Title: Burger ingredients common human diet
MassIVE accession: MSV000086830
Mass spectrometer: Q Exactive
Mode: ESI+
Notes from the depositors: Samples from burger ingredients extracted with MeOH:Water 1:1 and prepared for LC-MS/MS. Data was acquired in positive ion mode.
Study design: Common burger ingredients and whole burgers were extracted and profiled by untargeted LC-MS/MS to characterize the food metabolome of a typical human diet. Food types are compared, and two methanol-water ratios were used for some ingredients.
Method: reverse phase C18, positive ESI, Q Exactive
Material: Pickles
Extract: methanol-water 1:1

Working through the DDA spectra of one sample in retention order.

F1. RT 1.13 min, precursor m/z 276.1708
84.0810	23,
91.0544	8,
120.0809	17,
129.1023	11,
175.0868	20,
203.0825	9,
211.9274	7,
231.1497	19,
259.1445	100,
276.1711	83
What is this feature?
The ion is C15H22N3O2+.
Structure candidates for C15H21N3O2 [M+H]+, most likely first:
3-(4-aminobutyl)-6-benzylpiperazine-2,5-dione, NCCCCC1NC(=O)C(Cc2ccccc2)NC1=O, p=0.41
not listed, p=0.59
Peak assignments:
276.1711: C15H22N3O2+ precursor
259.1445: C15H19N2O2+ loss of NH3
231.1497: C14H19N2O+ loss of CH3NO
203.0825: C11H11N2O2+ loss of C4H11N
175.0868: C10H11N2O+ loss of C5H11NO
129.1023: C6H13N2O+ loss of C9H9NO
120.0809: C8H10N+ loss of C7H12N2O2
91.0544: C7H7+ loss of C8H15N3O2
84.0810: C5H10N+ loss of C10H12N2O2

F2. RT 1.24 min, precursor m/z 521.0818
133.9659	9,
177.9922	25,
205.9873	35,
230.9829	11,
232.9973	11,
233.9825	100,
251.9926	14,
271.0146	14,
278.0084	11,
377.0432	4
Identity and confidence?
Not annotated.

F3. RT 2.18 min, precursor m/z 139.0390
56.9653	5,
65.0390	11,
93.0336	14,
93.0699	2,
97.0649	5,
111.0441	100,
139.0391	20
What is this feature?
The ion is C7H7O3+.
Peak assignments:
139.0391: C7H7O3+ precursor
111.0441: C6H7O2+ loss of CO
93.0336: C6H5O+ loss of CH2O2
65.0390: C5H5+ loss of C2H2O3
